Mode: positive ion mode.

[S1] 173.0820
[65.0266,2517] <C4H3N+•>
[68.0375,319]
[91.0294,461] <C5H3N2+ (loss of C4H6N2)>
[92.0373,9999] <C5H4N2+•>
[93.0451,720] <C5H5N2+ (loss of C4H4N2)>
[94.0529,319]
[96.0321,354]
[106.0527,1122] <C6H6N2+•>
[107.0480,327]
[110.0477,389]
[111.0554,1385]
[132.0555,1588] <C7H6N3+ (loss of C2H3N)>
[133.0633,8119] <C7H7N3+•>
[133.9304,296]
[134.0711,1405] <C7H8N3+ (loss of C2HN)>
[135.0789,521]
[146.0711,302]
[147.0789,1556] <C8H9N3+•>
[149.9401,414]
[150.0661,370]
[151.9409,597]
[173.0820,1846] <C9H9N4+ (precursor)>
Best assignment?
Ion formula probably C9H9N4+. Possibly formed in the source. Confidence 0.89. It comes off at 8.2 min.

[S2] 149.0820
[66.0344,373]
[67.0297,9999] <C3H3N2+ (loss of C4H6N2)>
[68.0331,362]
[68.0501,376]
[81.0452,277]
[82.0656,228]
[95.0606,210]
[107.0606,1028] <C6H7N2+ (loss of CH2N2)>
[108.0558,727] <C5H6N3+ (loss of C2H3N)>
[108.0684,967]
[109.0635,305]
[109.0762,1122] <C6H9N2+ (loss of CN2)>
[110.0715,743] <C5H8N3+ (loss of C2HN)>
[110.0840,747]
[111.0792,1393]
[121.0760,200]
[122.0713,1192] <C6H8N3+ (loss of HCN)>
[123.0917,243]
[124.0868,283]
[134.0709,260]
[140.0816,473]
[149.0820,2812] <C7H9N4+ (precursor)>
What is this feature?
The ion is C7H9N4+. Confidence 1.00. It comes off at 8.2 min.

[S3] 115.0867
[55.0550,857] <C4H7+ (loss of CH4N2O)>
[56.0502,3222] <C3H6N+ (loss of C2H5NO)>
[58.0658,1269] <C3H8N+ (loss of C2H3NO)>
[59.0373,891]
[59.0611,1631] <C2H7N2+ (loss of C3H4O)>
[60.0451,736] <C2H6NO+ (loss of C3H5N)>
[67.0297,683] <C3H3N2+ (loss of C2H8O)>
[70.0657,6995] <C4H8N+ (loss of CH3NO)>
[71.0609,1298] <C3H7N2+ (loss of C2H4O)>
[72.0813,6299] <C4H10N+ (loss of HNCO)>
[73.0766,9999] <C3H9N2+ (loss of C2H2O)>
[74.0606,1250] <C3H8NO+ (loss of C2H3N)>
[74.0969,1217]
[75.0558,558] <C2H7N2O+ (loss of C3H4)>
[79.0548,801]
[96.0811,1088]
[97.0652,544]
[97.0763,3991] <C5H9N2+ (loss of H2O)>
[98.0603,1336] <C5H8NO+ (loss of NH3)>
[98.0715,646]
[98.0967,2608]
[115.0866,2623] <C5H11N2O+ (precursor)>
Annotation?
Likely formula C5H10N2O ([M+H]+, ion C5H11N2O+). Confidence 0.89. It comes off at 8.2 min.

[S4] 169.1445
[59.0611,4487] <C2H7N2+ (loss of C6H10N2)>
[72.0813,1177] <C4H10N+ (loss of C4H7N3)>
[83.0609,2915] <C4H7N2+ (loss of C4H10N2)>
[84.0812,1313] <C5H10N+ (loss of C3H7N3)>
[85.0765,3598] <C4H9N2+ (loss of C4H8N2)>
[86.9416,1482]
[89.0714,1914]
[97.0763,1302] <C5H9N2+ (loss of C3H8N2)>
[98.0716,2309] <C4H8N3+ (loss of C4H9N)>
[100.1124,5009] <C6H14N+ (loss of C2H3N3)>
[104.9521,2018]
[109.0762,1229] <C6H9N2+ (loss of C2H8N2)>
[110.0714,1964] <C5H8N3+ (loss of C3H9N)>
[111.0919,9999] <C6H11N2+ (loss of C2H6N2)>
[113.1076,1424] <C6H13N2+ (loss of C2H4N2)>
[118.9675,1412]
[124.0870,6406] <C6H10N3+ (loss of C2H7N)>
[125.1074,1322] <C7H13N2+ (loss of CH4N2)>
[126.1027,2046] <C6H12N3+ (loss of C2H5N)>
[127.9676,3081]
[152.1181,1465] <C8H14N3+ (loss of NH3)>
[169.1445,3718] <C8H17N4+ (precursor)>
Annotation?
Likely formula C8H16N4 ([M+H]+, ion C8H17N4+). Confidence 0.83. It comes off at 8.2 min.

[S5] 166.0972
[59.0611,393]
[83.0609,799] <C4H7N2+ (loss of C4H5NO)>
[84.0448,502] <C4H6NO+ (loss of C4H6N2)>
[84.9462,389]
[102.9565,375]
[107.0607,320]
[109.0762,368]
[116.9721,217]
[121.0761,367]
[122.0713,235]
[123.0917,425] <C7H11N2+ (loss of HNCO)>
[124.0869,9999] <C6H10N3+ (loss of C2H2O)>
[125.0709,4765] <C6H9N2O+ (loss of C2H3N)>
[125.0820,1169]
[125.0901,778]
[125.9722,518]
[126.0741,321]
[126.1025,194]
[148.0867,438] <C8H10N3+ (loss of H2O)>
[149.0708,1831] <C8H9N2O+ (loss of NH3)>
[150.1024,290]
[166.0973,4111] <C8H12N3O+ (precursor)>
Best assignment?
The ion is C8H12N3O+. Confidence 0.99. It comes off at 8.2 min.

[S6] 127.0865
[58.0658,658] <C3H8N+ (loss of C3H3NO)>
[59.0611,8700] <C2H7N2+ (loss of C4H4O)>
[60.0451,557] <C2H6NO+ (loss of C4H5N)>
[68.0501,1863] <C4H6N+ (loss of C2H5NO)>
[69.0341,2427] <C4H5O+ (loss of C2H6N2)>
[70.0657,3137] <C4H8N+ (loss of C2H3NO)>
[82.0656,464] <C5H8N+ (loss of CH3NO)>
[83.0609,732] <C4H7N2+ (loss of C2H4O)>
[84.0813,739] <C5H10N+ (loss of HNCO)>
[85.0401,920] <C3H5N2O+ (loss of C3H6)>
[85.0765,4975] <C4H9N2+ (loss of C2H2O)>
[86.0605,1141] <C4H8NO+ (loss of C2H3N)>
[86.0969,1111]
[87.0557,442] <C3H7N2O+ (loss of C3H4)>
[87.0922,484]
[99.0920,448] <C5H11N2+ (loss of CO)>
[109.0762,1911] <C6H9N2+ (loss of H2O)>
[110.0603,600] <C6H8NO+ (loss of NH3)>
[110.0714,939]
[111.0555,1246] <C5H7N2O+ (loss of CH4)>
[111.0919,2959]
[127.0866,9999] <C6H11N2O+ (precursor)>
Which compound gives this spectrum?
The ion is C6H11N2O+. Confidence 1.00. It comes off at 8.3 min.

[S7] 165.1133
[59.0611,1697] <C2H7N2+ (loss of C6H6N2)>
[66.0344,190]
[83.0608,3586] <C4H7N2+ (loss of C4H6N2)>
[84.0642,149]
[84.9601,281]
[107.0605,2805] <C6H7N2+ (loss of C2H6N2)>
[108.0638,218]
[109.0762,135]
[111.0792,150]
[123.0791,222]
[123.0917,270]
[124.0869,9999] <C6H10N3+ (loss of C2H3N)>
[125.0709,1389]
[125.0821,411] <C5H9N4+ (loss of C3H4)>
[125.0901,382]
[125.0947,111]
[148.0866,3933] <C8H10N3+ (loss of NH3)>
[149.0707,271]
[149.0823,151]
[149.0900,365]
[165.1132,4367] <C8H13N4+ (precursor)>
Best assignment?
The ion is C8H13N4+. Confidence 1.00. It comes off at 8.3 min.

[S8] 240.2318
[55.0549,1129] <C4H7+ (loss of C11H23NO)>
[57.0706,1149] <C4H9+ (loss of C11H21NO)>
[58.0658,242] <C3H8N+ (loss of C12H22O)>
[60.0450,1887] <C2H6NO+ (loss of C13H24)>
[69.0704,3828] <C5H9+ (loss of C10H21NO)>
[71.0861,766] <C5H11+ (loss of C10H19NO)>
[83.0859,2262] <C6H11+ (loss of C9H19NO)>
[85.1016,934] <C6H13+ (loss of C9H17NO)>
[86.0967,190]
[90.9770,1638]
[97.1015,2400] <C7H13+ (loss of C8H17NO)>
[98.1048,196]
[100.1123,821] <C6H14N+ (loss of C9H16O)>
[109.1013,198]
[111.1169,1756] <C8H15+ (loss of C7H15NO)>
[114.1279,233] <C7H16N+ (loss of C8H14O)>
[125.1324,737] <C9H17+ (loss of C6H13NO)>
[181.1582,509]
[181.1947,477] <C13H25+ (loss of C2H5NO)>
[198.2212,5786] <C13H28N+ (loss of C2H2O)>
[199.2245,939]
[240.2317,9999] <C15H30NO+ (precursor)>
Identity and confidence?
The ion is C15H30NO+. Confidence 1.00. It comes off at 8.3 min.

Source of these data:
MS platform: Q Exactive
This injection: run type: blank
Study: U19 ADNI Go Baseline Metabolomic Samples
Keywords: plasma
MassIVE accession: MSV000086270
